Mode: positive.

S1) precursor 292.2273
292.2271:1.00 C18H30NO2+ (precursor) / 276.2232:0.02 / 275.2203:0.09 / 274.2169:0.58 C18H28NO+ (loss of H2O) / 247.2244:0.03 / 246.2220:0.13 C17H28N+ (loss of CH2O2) / 190.1587:0.02 / 177.1499:0.01 / 176.1438:0.05 C12H18N+ (loss of C6H12O2) / 164.1400:0.01 / 163.1360:0.09 C11H17N+• / 134.0955:0.02 / 121.0865:0.02 / 120.0818:0.09 C8H10N+ (loss of C10H20O2) / 107.0735:0.03
Call: Ion C18H30NO2+, likely [M+H]+ of C18H29NO2; structure open. Estimated probability 0.99. RT 4.8 min.

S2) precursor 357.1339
357.1321:0.04 C20H21O6+ (precursor) / 307.0949:0.06 / 279.1035:0.05 / 270.0903:0.04 / 247.0747:0.04 C17H11O2+ (loss of C3H10O4) / 233.0801:0.25 C13H13O4+ (loss of C7H8O2) / 219.0801:0.04 / 215.0716:0.05 / 202.0572:0.07 / 201.0543:0.56 C12H9O3+ (loss of C8H12O3) / 189.0912:0.05 C12H13O2+ (loss of C8H8O4) / 188.0782:0.05 / 187.0751:0.41 C12H11O2+ (loss of C8H10O4) / 183.0435:0.08 C12H7O2+ (loss of C8H14O4) / 175.0751:0.05 C11H11O2+ (loss of C9H10O4) / 174.0663:0.06 / 173.0587:0.15 / 172.0520:0.06 / 171.0447:0.05 C11H7O2+ (loss of C9H14O4) / 161.0608:0.05 / 158.0691:0.04 / 157.0646:0.44 C11H9O+ / 156.0552:0.05 / 155.0504:0.30 / 145.0643:0.15 C10H9O+ / 143.0486:0.05 C10H7O+ / 138.0618:0.06 / 137.0599:1.00 C8H9O2+ / 130.0733:0.04 / 129.0702:0.53 C10H9+ / 128.0620:0.12 C10H8+• / 127.0544:0.05 C10H7+ / 124.0520:0.03 / 122.0358:0.04 / 117.0695:0.14 C9H9+ / 115.0542:0.03
Call: Ion C20H21O6+, likely [M+H]+ of C20H20O6; structure open. Estimated probability 0.97. RT 4.8 min.
Ranked candidates for C20H20O6 [M+H]+: Conidendrin, COc1cc(C2c3cc(O)c(OC)cc3CC3C(=O)OCC32)ccc1O 27%; 3,4-bis[(4-hydroxy-3-methoxyphenyl)methyl]-2H-furan-5-one, COc1cc(CC2=C(Cc3ccc(O)c(OC)c3)C(=O)OC2)ccc1O 18%; C=C1C(=O)OCC1C(c1ccc(O)c(OC)c1)c1ccc(O)c(OC)c1 17%; COc1cc(C2c3cc(O)c(OC)cc3C=C(CO)C2C=O)ccc1O 6%; none of these 32%

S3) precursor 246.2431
246.2431:1.00 C14H32NO2+ (precursor) / 229.2343:0.04 / 228.2329:0.22 C14H30NO+ (loss of H2O) / 206.0818:0.02 / 202.2147:0.05 / 107.0847:0.02 C8H11+ (loss of C6H21NO2) / 106.0864:0.09 / 102.0920:0.04 / 88.0762:0.09
Call: Composition C14H32NO2+; not identified further. Likely class: Fatty Acyls. Estimated probability 1.00. RT 5.0 min.

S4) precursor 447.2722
239.0874:0.03 / 236.1329:0.16 / 235.1306:1.00 C12H20NaO3+ / 193.1220:0.05 C12H17O2+ / 176.1131:0.10 / 175.1095:0.54 C10H16NaO+ / 83.0107:0.03
Call: Composition C24H40NaO6+; not identified further. Estimated probability 0.99. RT 5.1 min.

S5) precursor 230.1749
228.1187:0.03 / 204.0983:0.05 / 186.0658:0.04 / 185.0854:0.03 / 137.0966:0.06 C9H13O+ (loss of C3H11NO2) / 136.1197:0.08 / 135.1168:1.00 C10H15+ (loss of C2H9NO3) / 120.0940:0.03 / 119.0855:0.03 / 119.0615:0.03 / 117.0701:0.03 / 109.1031:0.03 / 108.0856:0.03 / 107.0852:0.69 C8H11+ (loss of C4H13NO3) / 105.0682:0.07 / 105.0434:0.08 / 95.0876:0.04 / 93.0697:0.37 C7H9+ (loss of C5H15NO3) / 91.0553:0.07 / 79.0541:0.05 C6H7+ (loss of C6H17NO3) / 49.0226:0.03
Call: Ion C12H24NO3+, likely [M+NH4]+ of C12H20O3; structure open. Estimated probability 0.96. RT 5.1 min.
Ranked candidates for C12H20O3 [M+NH4]+: CC(=O)OC1CC(C(C)(C)O)CC=C1C 28%; CC(=O)OC1CC2C(CC1(C)O)C2(C)C 3%; none of these 69%

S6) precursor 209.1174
194.0945:0.08 / 179.0706:0.08 C10H11O3+ (loss of C2H6) / 177.0932:0.02 / 169.0840:0.02 / 168.0787:0.21 C9H12O3+• / 167.0703:0.04 / 163.0756:0.05 C10H11O2+ (loss of C2H6O) / 161.0612:0.04 / 154.0594:0.04 / 153.0550:1.00 C8H9O3+ (loss of C4H8) / 151.0758:0.12 C9H11O2+ (loss of C3H6O) / 147.0442:0.07 C9H7O2+ (loss of C3H10O) / 138.0325:0.05 / 134.0704:0.02 / 133.0647:0.07 C9H9O+ (loss of C3H8O2) / 131.0492:0.07 C9H7O+ (loss of C3H10O2) / 126.0609:0.02 / 125.0596:0.34 C7H9O2+ (loss of C5H8O) / 119.0490:0.11 C8H7O+ (loss of C4H10O2) / 115.0545:0.02 / 111.0404:0.06 / 110.0362:0.14 C6H6O2+• / 108.0203:0.05 / 105.0710:0.03 / 105.0438:0.02 / 103.0536:0.05 C8H7+ (loss of C4H10O3) / 93.0336:0.07 C6H5O+ (loss of C6H12O2) / 91.0548:0.07 C7H7+ (loss of C5H10O3)
Call: Ion C12H17O3+, likely [M+H]+ of C12H16O3; structure open. Likely class: Phenol ethers. Estimated probability 0.98. RT 5.8 min.
Ranked candidates for C12H16O3 [M+H]+: Elemicin, C=CCc1cc(OC)c(OC)c(OC)c1 55%; gamma-Asarone, C=CCc1cc(OC)c(OC)cc1OC 20%; none of these 25%

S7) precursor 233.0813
187.0651:0.02 / 186.0630:0.11 / 185.0597:1.00 C12H9O2+ (loss of CH4O2) / 174.0633:0.08 / 173.0597:0.91 C11H9O2+ (loss of C2H4O2) / 172.0516:0.08 / 171.0456:0.03 / 157.0631:0.03 / 156.0593:0.02 / 155.0587:0.22 / 145.0644:0.27 C10H9O+ (loss of C3H4O3) / 144.0535:0.08 / 143.0489:0.84 C10H7O+ (loss of C3H6O3) / 135.0450:0.05 C8H7O2+ (loss of C5H6O2) / 129.0692:0.08 C10H9+ (loss of C3H4O4) / 128.0602:0.03 / 127.0549:0.05 C10H7+ (loss of C3H6O4) / 117.0704:0.11 C9H9+ (loss of C4H4O4) / 116.0590:0.07 / 115.0539:0.78 C9H7+ (loss of C4H6O4)
Call: Composition C13H13O4+; not identified further. Estimated probability 0.99. RT 6.3 min.

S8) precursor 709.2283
338.1110:0.03 / 337.1080:0.13 C20H17O5+ / 319.0965:0.07 C20H15O4+ / 308.1002:0.03 / 307.0968:0.12 C19H15O4+ / 289.0862:0.07 C19H13O3+ / 277.0864:0.03 / 267.0652:0.05 C16H11O4+ / 266.0569:0.02 / 261.0914:0.03 / 234.0832:0.03 / 233.0811:0.25 C13H13O4+ / 215.0704:0.06 C13H11O3+ / 204.0737:0.05 / 203.0705:0.33 C12H11O3+ / 187.0753:0.13 C12H11O2+ / 186.0629:0.03 / 185.0598:0.26 C12H9O2+ / 174.0628:0.11 / 173.0599:1.00 C11H9O2+ / 161.0595:0.06 C10H9O2+ / 159.0445:0.02 / 157.0650:0.03 / 151.0389:0.06 C8H7O3+ / 145.0648:0.08 C10H9O+ / 143.0488:0.04 / 136.0476:0.04 / 135.0440:0.51 C8H7O2+
Call: Composition C40H37O12+; not identified further. Estimated probability 1.00. RT 6.3 min.
Ranked candidates for C20H18O6 [2M+H]+: Sesamin, c1cc2c(cc1C1OCC3C(c4ccc5c(c4)OCO5)OCC13)OCO2 30%; none of these 70%

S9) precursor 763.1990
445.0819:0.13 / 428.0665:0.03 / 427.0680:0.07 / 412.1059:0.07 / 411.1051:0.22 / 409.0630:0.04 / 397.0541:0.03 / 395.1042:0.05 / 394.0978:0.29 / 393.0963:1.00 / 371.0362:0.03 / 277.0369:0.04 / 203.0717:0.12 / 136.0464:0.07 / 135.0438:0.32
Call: Unknown. RT 6.6 min.

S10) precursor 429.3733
429.3730:0.10 C29H49O2+ (precursor) / 303.2347:0.03 / 289.2169:0.03 / 275.1951:0.03 / 233.1544:0.04 / 220.1397:0.02 / 219.1387:0.06 C14H19O2+ / 215.1424:0.03 / 205.1242:0.14 / 201.1254:0.04 / 192.1092:0.02 / 191.1072:0.14 C12H15O2+ / 190.0984:0.02 / 189.1272:0.02 / 187.1110:0.03 / 179.1067:0.03 / 178.0941:0.03 / 177.1264:0.04 / 177.0920:0.13 C11H13O2+ / 175.1117:0.04 C12H15O+ / 166.0940:0.08 / 165.0911:1.00 C10H13O2+ / 164.1146:0.02 / 164.0823:0.15 C10H12O2+• / 163.1113:0.09 C11H15O+ / 163.0797:0.02 / 159.1160:0.03 / 149.0967:0.06 C10H13O+ / 139.0759:0.03 / 137.0965:0.05 C9H13O+ / 136.0883:0.02
Call: Composition C29H49O2+; not identified further. Estimated probability 0.98. RT 10.6 min.
Ranked candidates for C29H48O2 [M+H]+: Cc1c(C)c2c(c(C)c1O)CCC(C)(C=CCC(C)CCCC(C)CCCC(C)C)O2 26%; none of these 74%

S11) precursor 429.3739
429.3734:0.19 C29H49O2+ (precursor) / 414.3456:0.03 / 303.2314:0.04 / 247.1680:0.03 / 229.1584:0.03 / 219.1383:0.08 C14H19O2+ / 205.1212:0.14 / 191.1075:0.20 C12H15O2+ / 189.1276:0.03 / 179.1067:0.03 / 178.0977:0.03 / 177.0899:0.13 / 173.1381:0.05 / 166.0969:0.15 / 165.0903:1.00 C10H13O2+ / 164.0840:0.06 / 163.1122:0.14 C11H15O+ / 149.0969:0.11 C10H13O+ / 137.0973:0.06 / 135.0779:0.04 / 133.1026:0.04 / 111.0422:0.03 / 95.0853:0.04
Call: Composition C29H49O2+; not identified further. Estimated probability 0.98. RT 13.2 min.
Ranked candidates for C29H48O2 [M+H]+: Cc1c(C)c2c(c(C)c1O)CCC(C)(C=CCC(C)CCCC(C)CCCC(C)C)O2 26%; none of these 74%

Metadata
Source given for the study: food metagenome
Acquired on: maXis
Study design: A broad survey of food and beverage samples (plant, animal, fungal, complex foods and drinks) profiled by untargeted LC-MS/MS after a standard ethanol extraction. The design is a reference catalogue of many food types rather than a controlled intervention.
Sample: material: Sesame_oil; extract: ethanol-water (19:1); method: C18 reverse phase UHPLC, ESI positive, Bruker maXis impact HD; setting: solid material, frozen; food category: food_source_plant
Dataset: GFOP - Food - Beverage - Data set 1
